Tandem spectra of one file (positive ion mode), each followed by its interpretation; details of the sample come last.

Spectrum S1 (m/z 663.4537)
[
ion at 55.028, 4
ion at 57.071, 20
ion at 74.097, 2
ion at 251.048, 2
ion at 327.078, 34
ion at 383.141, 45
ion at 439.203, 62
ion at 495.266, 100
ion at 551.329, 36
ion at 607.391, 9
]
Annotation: No confident match or formula. RT 11.8 min.

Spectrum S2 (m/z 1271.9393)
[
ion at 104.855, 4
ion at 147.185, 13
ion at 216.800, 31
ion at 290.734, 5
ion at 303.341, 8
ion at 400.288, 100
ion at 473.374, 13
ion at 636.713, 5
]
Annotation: Not annotated. RT 12.6 min.

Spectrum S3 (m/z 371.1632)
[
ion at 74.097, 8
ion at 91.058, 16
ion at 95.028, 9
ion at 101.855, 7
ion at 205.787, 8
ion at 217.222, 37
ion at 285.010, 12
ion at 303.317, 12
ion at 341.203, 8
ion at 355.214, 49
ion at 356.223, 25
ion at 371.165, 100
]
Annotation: No confident match or formula. RT 14.0 min.

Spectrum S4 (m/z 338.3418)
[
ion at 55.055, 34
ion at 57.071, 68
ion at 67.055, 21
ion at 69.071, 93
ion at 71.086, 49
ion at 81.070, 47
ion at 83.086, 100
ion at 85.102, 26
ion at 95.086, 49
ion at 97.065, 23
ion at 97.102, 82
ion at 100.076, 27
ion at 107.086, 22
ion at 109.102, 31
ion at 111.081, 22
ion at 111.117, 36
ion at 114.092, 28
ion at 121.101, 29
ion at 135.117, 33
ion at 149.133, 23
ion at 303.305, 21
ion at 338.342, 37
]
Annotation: Ion formula C22H44NO+; adduct and structure open. Likely class: Fatty Acyls. May be an in-source fragment. RT 14.3 min.
Peak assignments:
- 55.055: C4H7+
- 57.071: C4H9+
- 67.055: C5H7+
- 69.071: C5H9+
- 71.086: C5H11+
- 81.070: C6H9+
- 83.086: C6H11+
- 85.102: C6H13+
- 95.086: C7H11+
- 97.065: C6H9O+
- 97.102: C7H13+
- 100.076: C5H10NO+
- 107.086: C8H11+
- 109.102: C8H13+
- 111.081: C7H11O+
- 111.117: C8H15+
- 114.092: C6H12NO+
- 121.101: C9H13+
- 135.117: C10H15+
- 149.133: C11H17+ (loss of C11H27NO)
- 303.305: C22H39+ (loss of H2O + NH3)
- 338.342: precursor

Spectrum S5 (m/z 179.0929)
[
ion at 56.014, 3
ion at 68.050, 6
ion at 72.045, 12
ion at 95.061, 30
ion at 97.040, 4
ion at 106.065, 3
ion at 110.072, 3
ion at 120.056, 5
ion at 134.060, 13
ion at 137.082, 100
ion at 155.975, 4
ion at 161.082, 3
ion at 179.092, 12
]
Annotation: Ion formula C8H11N4O+; adduct and structure open. RT 14.1 min.
Peak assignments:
- 68.050: C4H6N+ (loss of C4H5N3O)
- 72.045: C3H6NO+ (loss of C5H5N3)
- 95.061: C5H7N2+ (loss of C3H4N2O)
- 120.056: C6H6N3+ (loss of C2H5NO)
- 137.082: C6H9N4+ (loss of C2H2O)
- 179.092: precursor

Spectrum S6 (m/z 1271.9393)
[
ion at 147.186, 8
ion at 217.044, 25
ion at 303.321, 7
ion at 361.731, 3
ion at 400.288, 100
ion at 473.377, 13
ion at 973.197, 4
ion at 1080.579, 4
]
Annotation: Not annotated. RT 11.9 min.

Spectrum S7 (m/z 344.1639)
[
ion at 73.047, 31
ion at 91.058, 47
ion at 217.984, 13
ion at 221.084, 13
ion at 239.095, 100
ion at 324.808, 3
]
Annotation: Unknown. RT 14.7 min.

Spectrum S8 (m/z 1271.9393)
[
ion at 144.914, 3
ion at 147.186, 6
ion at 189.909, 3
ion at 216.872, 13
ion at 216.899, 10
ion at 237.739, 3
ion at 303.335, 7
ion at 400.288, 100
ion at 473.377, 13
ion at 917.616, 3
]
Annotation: Unknown. RT 12.2 min.

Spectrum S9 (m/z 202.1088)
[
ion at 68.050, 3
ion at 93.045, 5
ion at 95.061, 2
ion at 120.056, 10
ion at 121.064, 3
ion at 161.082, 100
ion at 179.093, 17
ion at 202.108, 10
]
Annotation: Ion formula C10H12N5+; adduct and structure open. RT 14.5 min.
Peak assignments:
- 93.045: C5H5N2+ (loss of C5H7N3)
- 120.056: C6H6N3+ (loss of C4H6N2)
- 161.082: C8H9N4+ (loss of C2H3N)
- 202.108: precursor

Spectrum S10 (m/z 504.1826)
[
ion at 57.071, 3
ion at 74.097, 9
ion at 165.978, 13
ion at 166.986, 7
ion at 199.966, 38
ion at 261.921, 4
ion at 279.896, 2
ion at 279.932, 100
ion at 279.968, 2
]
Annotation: Unassigned. RT 11.7 min.

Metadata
Mass spectrometer: Q Exactive HF
Preparation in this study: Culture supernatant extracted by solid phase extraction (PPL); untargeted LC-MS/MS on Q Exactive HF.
Extract: solid phase extraction (PPL)
Material: culture supernatant
Title: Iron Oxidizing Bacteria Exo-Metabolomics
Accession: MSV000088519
